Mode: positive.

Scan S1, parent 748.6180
{125.0013, 1.0%}
{184.0736, 28.0%} = C5H15NO4P+
{327.2529, 2.3%} = C19H35O4+
{355.2853, 5.5%} = C21H39O4+
{383.3148, 10.9%} = C23H43O4+
{411.3478, 26.7%} = C25H47O4+
{439.3786, 16.9%} = C27H51O4+
{600.4698, 1.2%}
{600.5201, 28.8%}
{607.5680, 4.0%} = C39H75O4+
{748.6222, 100.0%} = precursor
Call: [M+H]+ of PC O-34:0, C42H86NO7P (rule-based lipid annotation). Eluted at 7.8 min.

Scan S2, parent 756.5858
{184.0725, 4.0%} = C5H15NO4P+
{322.3488, 1.3%}
{335.3310, 2.0%} = C23H43O+
{337.2740, 33.5%} = C21H37O3+
{420.3241, 20.4%} = C22H47NO4P+
{460.2833, 2.2%} = C23H43NO6P+
{494.3596, 0.8%}
{615.5718, 10.5%} = C41H75O3+
{697.4875, 0.7%}
{738.5807, 1.1%}
{756.5891, 100.0%} = precursor
Call: The ion is C43H83NO7P+. Likely class: Glycerophospholipids. Eluted at 8.0 min.

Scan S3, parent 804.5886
{184.0732, 4.3%} = C5H15NO4P+
{322.3487, 0.8%}
{335.3323, 1.1%}
{385.2743, 27.9%}
{420.3249, 13.8%}
{439.3786, 0.6%}
{494.3617, 0.6%}
{508.2854, 1.4%} = C27H43NO6P+
{600.5210, 1.0%}
{607.5691, 0.7%}
{663.5700, 7.5%}
{745.4750, 0.7%}
{748.6230, 18.1%}
{761.5447, 1.2%} = C45H78O7P+ (C2H5N lost)
{786.5790, 0.9%}
{802.0202, 0.7%}
{804.5911, 100.0%} = precursor
Call: The ion is C47H83NO7P+. Eluted at 7.8 min.

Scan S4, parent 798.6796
{264.2688, 20.6%} = C18H34N+
{600.6085, 9.3%} = C41H78NO+
{618.6188, 36.2%} = C41H80NO2+
{636.6292, 5.0%} = C41H82NO3+
{780.5546, 3.8%}
{780.6727, 100.0%} = C47H90NO7+ (H2O lost)
{798.6823, 41.8%} = precursor
Call: Likely formula C47H91NO8 ([M+H]+, ion C47H92NO8+). Eluted at 8.2 min.

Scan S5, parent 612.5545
{265.2531, 2.0%}
{313.2747, 65.1%} = C19H37O3+
{339.2910, 67.4%} = C21H39O3+
{413.2669, 12.7%}
{577.5217, 100.0%} = C37H69O4+ (H2O + NH3 lost)
{595.5336, 7.9%} = C37H71O5+ (NH3 lost)
{612.5570, 42.0%} = precursor
Call: Level 3: DG 16:0_18:1 | C37H70O5 | [M+NH4]+. Double-bond positions are not determined. Eluted at 8.0 min.

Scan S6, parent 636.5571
{263.2368, 3.7%}
{337.2749, 67.2%} = C21H37O3+
{339.2902, 72.1%} = C21H39O3+
{429.3734, 2.1%}
{601.5207, 100.0%} = C39H69O4+ (H2O + NH3 lost)
{619.5306, 26.6%} = C39H71O5+ (NH3 lost)
{636.5574, 75.0%} = precursor
Call: Lipid: DG 18:1_18:2 (C39H70O5, [M+NH4]+). Eluted at 7.7 min.

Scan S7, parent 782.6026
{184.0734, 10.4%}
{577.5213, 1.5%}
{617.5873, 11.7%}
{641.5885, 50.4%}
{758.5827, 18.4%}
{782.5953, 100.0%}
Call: Not annotated. Eluted at 8.0 min.

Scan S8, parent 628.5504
{127.1120, 1.8%}
{155.1430, 2.8%}
{239.2371, 1.8%}
{355.2858, 53.4%} = C21H39O4+
{383.3166, 3.8%} = C23H43O4+
{411.3478, 3.9%} = C25H47O4+
{439.3801, 81.8%} = C27H51O4+
{467.4113, 78.9%} = C29H55O4+
{628.5530, 100.0%} = precursor
Call: triacylglycerol; TG 34:0; C37H70O6; [M+NH4]+. Eluted at 8.3 min.

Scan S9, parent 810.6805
{184.0736, 18.0%} = C9H12O4+•
{264.2694, 23.7%} = C18H34N+
{282.2796, 2.4%}
{612.6089, 11.8%} = C42H78NO+
{614.6243, 2.1%}
{630.6199, 43.5%} = C42H80NO2+
{648.6285, 5.1%} = C42H82NO3+
{790.6328, 9.8%}
{792.6731, 100.0%} = C48H90NO7+ (H2O lost)
{810.6715, 27.3%}
Call: The ion is C48H92NO8+. Eluted at 7.9 min.

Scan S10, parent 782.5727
{184.0728, 23.0%} = C5H15NO4P+
{389.3050, 13.8%} = C25H41O3+
{392.2929, 5.3%}
{565.5555, 2.6%}
{639.5734, 7.6%} = C43H75O3+
{641.5871, 100.0%} = C43H77O3+
{780.5860, 52.5%}
Call: [M+H]+ of PC 36:4, C44H80NO8P. Eluted at 7.8 min.

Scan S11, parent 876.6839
{184.0731, 17.3%} = C5H15NO4P+
{264.2719, 0.6%}
{575.5059, 0.6%}
{577.5214, 4.3%} = C37H69O4+
{603.5364, 2.2%} = C39H71O4+
{614.6176, 1.4%}
{629.5770, 0.7%}
{632.6317, 6.8%} = C42H82NO2+
{650.6416, 0.7%}
{671.6209, 1.1%}
{687.5604, 0.8%}
{693.6124, 0.9%}
{783.5776, 1.5%}
{789.6081, 1.4%}
{794.6861, 16.5%}
{811.5677, 0.7%}
{812.6138, 9.0%} = C50H85O6P+•
{812.6926, 5.8%}
{812.7337, 0.6%}
{817.6009, 1.6%}
{818.6577, 1.4%}
{837.7047, 0.9%}
{838.6779, 0.9%}
{870.5537, 1.8%}
{870.6104, 1.2%}
{870.6874, 10.0%}
{870.7484, 25.5%}
{876.6839, 100.0%} = precursor
Call: ether phosphatidylcholine; PC O-44:6; C52H94NO7P; [M+H]+. Eluted at 8.5 min.

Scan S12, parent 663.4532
{327.0782, 1.3%}
{383.1407, 3.4%} = C22H24O4P+
{439.2037, 10.8%} = C26H32O4P+
{495.2669, 38.3%} = C30H40O4P+
{551.3297, 34.7%} = C34H48O4P+
{607.3923, 40.9%} = C38H56O4P+ (C4H8 lost)
{615.4965, 5.6%}
{663.4550, 100.0%} = precursor
Call: Neutral formula C42H63O4P ([M+H]+); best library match Tris(2,4-di-tert-butylphenyl)phosphate, SMILES CC(C)(C)c1ccc(OP(=O)(Oc2ccc(C(C)(C)C)cc2C(C)(C)C)Oc2ccc(C(C)(C)C)cc2C(C)(C)C)c(C(C)(C)C)c1. Belongs to Organic phosphoric acids and derivatives. Eluted at 7.7 min.

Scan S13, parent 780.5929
{184.0719, 5.5%} = C9H12O4+•
{203.1819, 0.6%}
{294.3108, 1.2%}
{307.2969, 1.4%}
{358.3124, 0.5%}
{389.3047, 26.8%} = C25H41O3+
{392.2900, 12.3%} = C20H43NO4P+
{440.2097, 0.8%}
{496.2678, 1.1%}
{512.3213, 3.0%}
{552.3224, 1.2%}
{565.5561, 11.3%} = C37H73O3+
{575.5012, 1.5%} = C37H67O4+
{597.4879, 1.3%}
{608.4007, 1.6%}
{617.1780, 1.3%}
{639.5715, 9.9%} = C43H75O3+
{657.4841, 1.3%} = C37H70O7P+
{664.4537, 4.6%}
{664.5848, 3.4%}
{664.6351, 0.9%}
{677.5818, 0.7%}
{706.5728, 8.8%}
{721.4709, 2.2%}
{780.5892, 100.0%} = precursor
Call: The ion is C45H83NO7P+. Likely class: Glycerophospholipids. Eluted at 7.8 min.

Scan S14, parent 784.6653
{184.0731, 3.0%}
{264.2691, 27.5%} = C18H34N+
{282.2792, 2.6%}
{586.5928, 11.9%} = C40H76NO+
{588.6094, 2.2%}
{604.6041, 44.9%} = C40H78NO2+
{622.6135, 5.6%} = C40H80NO3+
{643.5950, 9.7%}
{766.6572, 100.0%} = C46H88NO7+ (H2O lost)
{784.6634, 49.2%} = precursor
Call: Likely formula C46H89NO8 ([M+H]+, ion C46H90NO8+). Eluted at 7.9 min.

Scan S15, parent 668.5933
{252.2773, 1.1%}
{262.2527, 5.2%}
{264.2688, 8.8%} = C18H34N+
{280.2640, 1.1%}
{282.2770, 2.1%}
{419.3510, 4.8%}
{475.4159, 4.7%}
{531.4811, 1.1%}
{548.5059, 3.3%}
{576.5350, 11.9%}
{598.5871, 0.8%}
{610.5944, 3.2%}
{628.6007, 29.0%}
{646.5245, 1.8%}
{646.5469, 1.3%}
{646.6088, 5.6%}
{650.6303, 0.9%}
{650.6575, 1.4%}
{666.4734, 0.8%}
{668.5964, 100.0%} = precursor
Call: Likely formula C42H79NO3 ([M+Na]+, ion C42H79NNaO3+). Eluted at 8.2 min.

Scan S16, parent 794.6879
{184.0724, 2.9%} = C9H12O4+•
{252.2649, 0.9%}
{264.2680, 17.4%} = C18H34N+
{282.2769, 1.3%}
{368.3900, 0.6%}
{495.3999, 0.7%}
{503.4037, 0.8%}
{529.4568, 2.3%}
{570.3905, 0.6%}
{574.5283, 1.0%}
{587.4194, 1.2%}
{587.5116, 4.0%}
{614.6202, 5.3%} = C42H80NO+
{616.6362, 2.0%} = C42H82NO+
{632.6263, 2.1%} = C46H80+•
{735.5715, 0.7%}
{792.1556, 0.9%}
{794.6839, 100.0%} = precursor
Call: Likely formula C48H93NO8 ([M+H-H2O]+, ion C48H92NO7+). Likely class: Sphingolipids. Eluted at 8.4 min.

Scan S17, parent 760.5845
{124.9977, 0.6%}
{184.0727, 25.4%} = C5H15NO4P+
{185.0740, 0.8%}
{186.0741, 0.6%}
{337.2711, 2.8%}
{339.2867, 4.7%}
{340.2933, 0.7%}
{365.3051, 1.9%} = C23H41O3+
{367.3207, 4.3%} = C23H43O3+
{369.3548, 0.7%}
{421.3128, 0.5%}
{440.2160, 1.0%}
{496.2632, 1.3%}
{552.3337, 0.7%}
{553.4594, 11.7%} = C30H66O6P+
{589.4577, 2.5%} = C33H66O6P+
{589.5359, 3.3%}
{608.3960, 1.4%}
{619.6043, 10.1%} = C41H79O3+
{629.5489, 12.0%} = C41H73O4+
{646.6158, 1.4%}
{647.5585, 3.7%} = C41H75O5+
{664.4294, 0.5%}
{664.4482, 1.6%}
{664.5978, 9.4%}
{760.5850, 100.0%} = precursor
Call: phosphatidylcholine; PC 34:1; C42H82NO8P; [M+H]+. Only the total of carbons and double bonds is known. Eluted at 8.2 min.

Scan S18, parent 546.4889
{147.0420, 9.1%}
{165.0534, 20.5%}
{203.1055, 5.2%} = C13H15O2+
{221.1156, 21.3%}
{259.1699, 22.7%} = C17H23O2+
{277.1770, 4.5%}
{363.1804, 3.6%}
{427.3013, 2.1%}
{473.3975, 10.6%} = C31H53O3+ (C4H11N lost)
{475.2885, 3.3%}
{492.3993, 5.3%}
{529.4596, 100.0%} = C35H61O3+ (NH3 lost)
{546.4854, 2.3%} = precursor
Call: The ion is C35H64NO3+. This ion alone may not settle the call. Eluted at 8.4 min.

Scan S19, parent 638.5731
{265.2522, 2.1%}
{339.2900, 100.0%} = C21H39O3+
{603.5350, 71.7%} = C39H71O4+ (H2O + NH3 lost)
{617.5109, 3.7%}
{621.5443, 6.7%} = C39H73O5+ (NH3 lost)
{638.5715, 38.1%} = precursor
Call: diacylglycerol; DG 18:1_18:1; C39H72O5; [M+NH4]+. Eluted at 8.1 min.

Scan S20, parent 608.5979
{236.2374, 5.5%} = C16H30N+
{238.2523, 2.2%}
{250.2521, 34.6%} = C17H32N+
{264.2675, 20.3%} = C18H34N+
{268.2619, 4.1%} = C17H34NO+
{282.2784, 2.9%}
{320.3302, 6.3%} = C22H42N+
{560.5753, 2.3%}
{569.4346, 67.4%}
{572.5733, 10.6%} = C39H74NO+ (2 H2O lost)
{590.5860, 100.0%} = C39H76NO2+ (H2O lost)
{608.5944, 21.4%} = precursor
Call: Likely formula C39H77NO3 ([M+H]+, ion C39H78NO3+). Eluted at 8.3 min.

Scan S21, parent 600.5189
{155.1433, 4.5%} = C10H19O+
{183.1763, 2.0%}
{327.2540, 9.2%} = C19H35O4+
{355.2865, 24.4%} = C21H39O4+
{383.3162, 39.1%} = C23H43O4+
{411.3478, 94.3%} = C25H47O4+
{439.3788, 51.7%} = C27H51O4+
{600.5210, 100.0%} = precursor
Call: Level 3: TG 32:0 | C35H66O6 | [M+NH4]+. Eluted at 7.8 min.

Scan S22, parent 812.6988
{184.0727, 9.7%}
{264.2680, 25.3%} = C18H34N+
{282.2779, 2.4%}
{614.6238, 11.6%} = C42H80NO+
{616.6423, 2.4%}
{632.6337, 44.2%} = C42H82NO2+
{650.6437, 5.3%} = C42H84NO3+
{671.6276, 7.7%}
{794.6862, 100.0%} = C48H92NO7+ (H2O lost)
{802.6685, 29.4%}
{812.6938, 40.7%} = precursor
Call: The ion is C48H94NO8+. Likely class: Sphingolipids. Eluted at 8.5 min.

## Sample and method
Organism: Mus musculus
Study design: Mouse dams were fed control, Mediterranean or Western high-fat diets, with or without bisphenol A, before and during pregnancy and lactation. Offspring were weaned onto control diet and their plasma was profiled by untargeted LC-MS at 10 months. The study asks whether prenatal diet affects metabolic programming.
Material: plasma
Treatment: maternal Western diet plus BPA
Time: 10 months
Study: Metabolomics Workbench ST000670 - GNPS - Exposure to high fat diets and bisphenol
